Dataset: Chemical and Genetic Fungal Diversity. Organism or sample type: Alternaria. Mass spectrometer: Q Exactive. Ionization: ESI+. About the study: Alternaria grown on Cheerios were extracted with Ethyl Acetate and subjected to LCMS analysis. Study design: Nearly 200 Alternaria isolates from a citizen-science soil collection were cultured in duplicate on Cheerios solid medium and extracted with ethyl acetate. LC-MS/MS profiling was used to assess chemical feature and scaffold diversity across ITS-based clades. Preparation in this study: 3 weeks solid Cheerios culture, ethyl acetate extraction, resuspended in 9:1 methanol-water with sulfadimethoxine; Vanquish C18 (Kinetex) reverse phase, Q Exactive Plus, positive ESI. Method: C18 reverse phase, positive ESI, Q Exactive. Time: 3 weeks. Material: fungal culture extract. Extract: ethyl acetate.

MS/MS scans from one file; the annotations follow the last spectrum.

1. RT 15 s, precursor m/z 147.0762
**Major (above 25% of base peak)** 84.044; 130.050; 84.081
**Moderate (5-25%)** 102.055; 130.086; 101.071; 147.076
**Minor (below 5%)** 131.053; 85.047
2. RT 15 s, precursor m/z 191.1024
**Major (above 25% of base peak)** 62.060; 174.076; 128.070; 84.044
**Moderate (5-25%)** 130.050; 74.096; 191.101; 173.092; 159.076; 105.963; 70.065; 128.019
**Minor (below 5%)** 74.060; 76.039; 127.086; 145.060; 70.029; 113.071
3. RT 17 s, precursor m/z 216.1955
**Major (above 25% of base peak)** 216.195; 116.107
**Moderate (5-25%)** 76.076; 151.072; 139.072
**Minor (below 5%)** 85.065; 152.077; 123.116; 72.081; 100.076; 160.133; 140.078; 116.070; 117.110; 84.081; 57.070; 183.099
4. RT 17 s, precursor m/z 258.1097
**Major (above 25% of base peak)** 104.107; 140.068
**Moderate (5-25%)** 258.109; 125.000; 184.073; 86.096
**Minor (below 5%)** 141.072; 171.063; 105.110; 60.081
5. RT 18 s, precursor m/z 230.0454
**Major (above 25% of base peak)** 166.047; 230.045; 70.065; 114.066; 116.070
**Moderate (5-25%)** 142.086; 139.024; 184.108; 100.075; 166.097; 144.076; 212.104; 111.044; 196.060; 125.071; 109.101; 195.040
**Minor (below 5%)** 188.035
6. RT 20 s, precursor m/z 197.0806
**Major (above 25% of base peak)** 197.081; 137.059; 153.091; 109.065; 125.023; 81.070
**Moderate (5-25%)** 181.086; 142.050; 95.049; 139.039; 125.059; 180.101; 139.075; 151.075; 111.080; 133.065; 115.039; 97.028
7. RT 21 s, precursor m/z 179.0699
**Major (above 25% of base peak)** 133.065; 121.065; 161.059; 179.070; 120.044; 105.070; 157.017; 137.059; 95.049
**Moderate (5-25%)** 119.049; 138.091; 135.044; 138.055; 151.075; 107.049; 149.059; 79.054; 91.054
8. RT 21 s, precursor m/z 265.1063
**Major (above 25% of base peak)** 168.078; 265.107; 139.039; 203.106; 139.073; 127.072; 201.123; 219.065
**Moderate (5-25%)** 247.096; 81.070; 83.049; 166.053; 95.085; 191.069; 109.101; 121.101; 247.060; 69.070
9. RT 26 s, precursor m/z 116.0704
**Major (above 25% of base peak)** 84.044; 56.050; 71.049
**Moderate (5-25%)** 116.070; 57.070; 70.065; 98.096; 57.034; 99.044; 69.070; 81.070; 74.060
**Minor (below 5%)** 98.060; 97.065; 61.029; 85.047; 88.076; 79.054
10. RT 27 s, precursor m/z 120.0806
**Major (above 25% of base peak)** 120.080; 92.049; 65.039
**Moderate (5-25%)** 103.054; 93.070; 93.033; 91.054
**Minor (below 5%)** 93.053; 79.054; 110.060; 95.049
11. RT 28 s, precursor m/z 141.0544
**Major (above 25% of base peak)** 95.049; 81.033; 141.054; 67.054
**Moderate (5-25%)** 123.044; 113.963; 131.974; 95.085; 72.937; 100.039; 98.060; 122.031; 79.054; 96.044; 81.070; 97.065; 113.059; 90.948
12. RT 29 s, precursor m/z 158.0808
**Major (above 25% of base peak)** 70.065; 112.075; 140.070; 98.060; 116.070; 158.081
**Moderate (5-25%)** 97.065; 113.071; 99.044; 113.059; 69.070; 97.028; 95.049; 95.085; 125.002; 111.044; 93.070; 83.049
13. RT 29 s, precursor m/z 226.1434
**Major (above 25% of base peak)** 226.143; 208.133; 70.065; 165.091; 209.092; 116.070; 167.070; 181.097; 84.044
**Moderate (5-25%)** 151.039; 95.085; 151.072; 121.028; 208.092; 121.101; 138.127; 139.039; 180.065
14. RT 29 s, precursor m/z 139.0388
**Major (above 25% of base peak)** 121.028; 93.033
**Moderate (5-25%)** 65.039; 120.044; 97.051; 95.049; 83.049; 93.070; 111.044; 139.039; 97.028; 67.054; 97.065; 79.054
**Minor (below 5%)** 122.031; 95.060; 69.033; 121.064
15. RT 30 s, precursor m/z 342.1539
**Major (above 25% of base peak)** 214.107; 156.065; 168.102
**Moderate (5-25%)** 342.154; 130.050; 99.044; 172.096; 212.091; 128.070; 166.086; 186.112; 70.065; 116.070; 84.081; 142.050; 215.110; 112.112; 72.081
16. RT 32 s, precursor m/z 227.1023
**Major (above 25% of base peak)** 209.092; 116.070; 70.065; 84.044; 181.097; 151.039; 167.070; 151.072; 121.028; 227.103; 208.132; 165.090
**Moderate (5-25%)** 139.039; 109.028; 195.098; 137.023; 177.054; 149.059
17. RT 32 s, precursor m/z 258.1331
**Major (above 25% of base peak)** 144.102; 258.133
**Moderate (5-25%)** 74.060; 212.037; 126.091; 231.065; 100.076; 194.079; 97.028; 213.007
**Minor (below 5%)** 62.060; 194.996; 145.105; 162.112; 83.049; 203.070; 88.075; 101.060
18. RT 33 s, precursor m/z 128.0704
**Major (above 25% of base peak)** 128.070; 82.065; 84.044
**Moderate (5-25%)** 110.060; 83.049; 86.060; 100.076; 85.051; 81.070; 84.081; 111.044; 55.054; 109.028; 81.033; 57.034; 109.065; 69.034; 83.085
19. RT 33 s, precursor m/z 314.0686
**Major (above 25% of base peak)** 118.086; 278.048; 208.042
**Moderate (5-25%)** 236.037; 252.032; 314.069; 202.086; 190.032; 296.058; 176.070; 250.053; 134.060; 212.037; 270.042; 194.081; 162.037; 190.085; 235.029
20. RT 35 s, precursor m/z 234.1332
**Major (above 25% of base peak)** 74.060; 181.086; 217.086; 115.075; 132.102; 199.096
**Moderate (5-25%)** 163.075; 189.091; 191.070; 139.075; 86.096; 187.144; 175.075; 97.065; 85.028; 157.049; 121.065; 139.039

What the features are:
1 (147.0762): [M+H]+ of Glutamine (C5H10N2O3); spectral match. N=C(O)CCC(N)C(=O)O. (Organic acids and derivatives > Carboxylic acids and derivatives)
2 (191.1024): Ion C7H15N2O4+, likely [M+H]+ of C7H14N2O4; structure open. Likely class: Carboxylic acids and derivatives.
Chance of each structure for C7H14N2O4 [M+H]+: n5-(2-hydroxyethyl)-l-glutamine, NC(CCC(=O)NCCO)C(=O)O: 0.23; 2-amino-5-(2-aminoethoxy)-5-oxopentanoic acid, NCCOC(=O)CCC(N)C(=O)O: 0.09; something else: 0.68
3 (216.1955): Ion C12H26NO2+, likely [M+H]+ of C12H25NO2; structure open. (p = 0.96).
Chance of each structure for C12H25NO2 [M+H]+: 1-(2-hydroxypropyl)-2,2,6,6-tetramethylpiperidin-4-ol, CC(O)CN1C(C)(C)CC(O)CC1(C)C: 0.30; 1-(3-hydroxypropyl)-2,2,6,6-tetramethylpiperidin-4-ol, CC1(C)CC(O)CC(C)(C)N1CCCO (in silico): 0.08; 1-(2-methoxyethyl)-2,2,6,6-tetramethylpiperidin-4-ol, COCCN1C(C)(C)CC(O)CC1(C)C: 0.04; something else: 0.58
4 (258.1097): The ion is C8H21NO6P+.
5 (230.0454): Ion C7H13NNaO4S+, likely [M+Na]+ of C7H13NO4S; structure open. Likely class: Carboxylic acids and derivatives.
Chance of each structure for C7H13NO4S [M+Na]+: N-Acetylmethionine sulfoxide, CC(=O)NC(CCS(C)=O)C(=O)O: 0.29; something else: 0.71
6 (197.0806): Ion C10H13O4+, likely [M+H]+ of C10H12O4; structure open.
7 (179.0699): Peaks explained: 161.059 C10H9O2+, 133.065 C9H9O+, 121.065 C8H9O+, 105.070 C8H9+. Ion C10H11O3+, likely [M+H]+ of C10H10O3; structure open. (p = 0.92)
8 (265.1063): The ion is C14H17O5+.
9 (116.0704): The ion is C5H10NO2+.
10 (120.0806): The ion is C8H10N+. (p = 1.00)
11 (141.0544): The ion is C7H9O3+.
12 (158.0808): Ion C7H12NO3+, likely [M+H]+ of C7H11NO3; structure open.
Chance of each structure for C7H11NO3 [M+H]+: N-acetylproline, CC(=O)N1CCCC1C(=O)O: 0.06; 2-acetamidopent-2-enoic acid, CCC=C(NC(C)=O)C(=O)O: 0.04; something else: 0.90
13 (226.1434): Assigned ions: 208.133 C12H18NO2+, 165.091 C10H13O2+, 116.070 C5H10NO2+, 70.065 C4H8N+. Ion C12H20NO3+, likely [M+H]+ of C12H19NO3; structure open. (p = 0.80)
14 (139.0388): Fragments: 121.028 C7H5O2+, 93.033 C6H5O+, 65.039 C5H5+. The ion is C7H7O3+. (p = 1.00) May be an in-source fragment of 16.
15 (342.1539): The ion is C16H24NO7+.
16 (227.1023): Ion C10H15N2O4+, likely [M+H]+ of C10H14N2O4; structure open. Likely class: Carboxylic acids and derivatives.
Chance of each structure for C10H14N2O4 [M+H]+: PyroGlu-Pro, O=C1CCC(C(=O)N2CCCC2C(=O)O)N1: 0.10; Cyclo(Pro-Glu), O=C(O)CCC1NC(=O)C2CCCN2C1=O: 0.04; something else: 0.86
17 (258.1331): The ion is C12H20NO5+.
18 (128.0704): Fragments: 110.060 C6H8NO+, 100.076 C5H10NO+, 86.060 C4H8NO+, 84.044 C4H6NO+, 83.049 C5H7O+, 82.065 C5H8N+. The ion is C6H10NO2+. (p = 1.00)
19 (314.0686): Ion C13H16NO6S+, likely [M+H]+ of C13H15NO6S; structure open.
20 (234.1332): The ion is C10H20NO5+. (p = 1.00)
